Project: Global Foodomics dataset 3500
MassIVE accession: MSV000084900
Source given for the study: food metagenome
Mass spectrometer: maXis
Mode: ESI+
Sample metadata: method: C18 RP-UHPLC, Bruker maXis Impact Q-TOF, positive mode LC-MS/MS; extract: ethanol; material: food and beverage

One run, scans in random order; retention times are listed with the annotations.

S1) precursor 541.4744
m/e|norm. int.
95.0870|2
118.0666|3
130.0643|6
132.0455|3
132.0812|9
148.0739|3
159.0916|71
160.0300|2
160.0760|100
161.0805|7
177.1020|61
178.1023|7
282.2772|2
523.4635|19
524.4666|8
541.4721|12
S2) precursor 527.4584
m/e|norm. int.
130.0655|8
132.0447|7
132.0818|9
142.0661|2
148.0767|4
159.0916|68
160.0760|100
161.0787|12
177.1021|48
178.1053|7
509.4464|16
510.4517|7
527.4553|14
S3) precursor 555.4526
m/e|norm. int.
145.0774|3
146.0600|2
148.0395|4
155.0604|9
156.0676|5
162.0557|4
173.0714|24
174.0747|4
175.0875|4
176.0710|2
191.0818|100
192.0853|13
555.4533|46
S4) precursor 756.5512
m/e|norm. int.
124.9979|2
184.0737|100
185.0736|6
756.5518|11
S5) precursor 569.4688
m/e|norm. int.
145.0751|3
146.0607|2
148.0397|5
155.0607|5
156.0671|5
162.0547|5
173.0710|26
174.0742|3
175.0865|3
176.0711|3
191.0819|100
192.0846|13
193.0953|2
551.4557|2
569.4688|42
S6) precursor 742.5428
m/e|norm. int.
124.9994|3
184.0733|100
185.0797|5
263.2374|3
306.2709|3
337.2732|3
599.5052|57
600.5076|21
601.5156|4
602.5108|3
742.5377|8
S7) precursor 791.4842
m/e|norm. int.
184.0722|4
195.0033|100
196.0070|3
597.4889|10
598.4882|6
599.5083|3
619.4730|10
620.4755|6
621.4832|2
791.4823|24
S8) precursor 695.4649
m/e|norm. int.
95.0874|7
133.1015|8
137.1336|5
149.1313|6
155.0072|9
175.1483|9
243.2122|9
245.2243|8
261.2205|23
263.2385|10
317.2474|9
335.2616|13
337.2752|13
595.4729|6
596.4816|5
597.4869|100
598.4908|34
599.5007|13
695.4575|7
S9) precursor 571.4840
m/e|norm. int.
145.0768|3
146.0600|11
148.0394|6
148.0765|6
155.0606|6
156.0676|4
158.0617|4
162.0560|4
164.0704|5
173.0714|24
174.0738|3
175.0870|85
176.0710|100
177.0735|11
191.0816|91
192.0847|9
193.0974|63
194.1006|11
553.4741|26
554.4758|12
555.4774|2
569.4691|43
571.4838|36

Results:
S1 (541.4744): Level 2: C35H60N2O2 | [M+H]+ | CCCCCCCCCCCCCCCCCCCCCCCCC(=O)NCCc1c[nH]c2ccc(O)cc12 The spectrum does not place double bonds or branches. RT = 11.5 min.
Peak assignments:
541.4721: C35H61N2O2+ (precursor)
523.4635: C35H59N2O+ (H2O lost)
177.1020: C10H13N2O+
160.0760: C10H10NO+
159.0916: C10H11N2+
132.0812: C9H10N+
132.0455: C8H6NO+
130.0643: C9H8N+
S2 (527.4584): C34H58N2O2, [M+H]+: N-lignoceroyl-5-hydroxytryptamide or an isomer (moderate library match). CCCCCCCCCCCCCCCCCCCCCCCC(=O)NCCc1c[nH]c2ccc(O)cc12 Chain isomers are possible. RT = 11.2 min.
Peak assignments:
527.4553: C34H59N2O2+ (precursor)
177.1021: C10H13N2O+
160.0760: C10H10NO+
132.0818: C9H10N+
S3 (555.4526): Tentative composition C35H59N2O3+. RT = 11.1 min.
Peak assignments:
555.4533: C35H59N2O3+ (precursor)
191.0818: C10H11N2O2+
175.0875: C10H11N2O+
173.0714: C10H9N2O+
162.0557: C9H8NO2+
155.0604: C10H7N2+
148.0395: C8H6NO2+
S4 (756.5512): Ion C42H79NO8P+, likely [M+H]+ of C42H78NO8P; structure open. Likely class: Glycerophospholipids. RT = 12.8 min.
Peak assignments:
756.5518: C42H79NO8P+ (precursor)
184.0737: C5H15NO4P+
S5 (569.4688): Ion C36H61N2O3+; neutral C36H60N2O3, RDBE 8; structure open. RT = 11.5 min.
Peak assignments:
569.4688: C36H61N2O3+ (precursor)
191.0819: C10H11N2O2+
173.0710: C10H9N2O+
162.0547: C9H8NO2+
155.0607: C10H7N2+
148.0397: C8H6NO2+
S6 (742.5428): Tentative composition C41H77NO8P+. RT = 12.6 min.
Peak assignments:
742.5377: C41H77NO8P+ (precursor)
599.5052: C39H67O4+
184.0733: C5H15NO4P+
S7 (791.4842): Ion C42H73NaO10P+, likely [M+Na]+ of C42H73O10P; structure open. Likely class: Glycerophospholipids. RT = 11.5 min.
Peak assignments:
791.4823: C42H73NaO10P+ (precursor)
619.4730: C41H63O4+
597.4889: C39H65O4+
195.0033: C3H9NaO6P+
S8 (695.4649): Ion C39H68O8P+, likely [M+H]+ of C39H67O8P; structure open. Likely class: Glycerophospholipids. RT = 11.2 min.
Peak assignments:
695.4575: C39H68O8P+ (precursor)
597.4869: C39H65O4+ (H3PO4 lost)
595.4729: C39H63O4+ (H5O4P lost)
337.2752: C21H37O3+
317.2474: C21H33O2+
175.1483: C13H19+
137.1336: C10H17+
133.1015: C10H13+
S9 (571.4840): Ion C36H63N2O3+, likely [M+H]+ of C36H62N2O3; structure open. RT = 11.1 min.
Chance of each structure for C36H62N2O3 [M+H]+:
CCCCCCCCCCCCCCCCCCCCCCCCCC(=O)NCCc1c[nH]c2ccc(O)c(O)c12 (in silico), p=0.11
CCCCCCCCCCCCCCCCCCCCCCCCCC(=O)NCCc1c[nH]c2cc(O)c(O)cc12 (in silico), p=0.08
CCCCCCCCCCCCCCCCCCCCCCCCCC(=O)NCCc1c[nH]c2c(O)cc(O)cc12 (in silico), p=0.03
not listed, p=0.78
Peak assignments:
571.4838: C36H63N2O3+ (precursor)
553.4741: C36H61N2O2+ (H2O lost)
193.0974: C10H13N2O2+
191.0816: C10H11N2O2+
176.0710: C10H10NO2+
175.0870: C10H11N2O+
173.0714: C10H9N2O+
164.0704: C9H10NO2+
155.0606: C10H7N2+
148.0765: C9H10NO+
148.0394: C8H6NO2+
146.0600: C9H8NO+
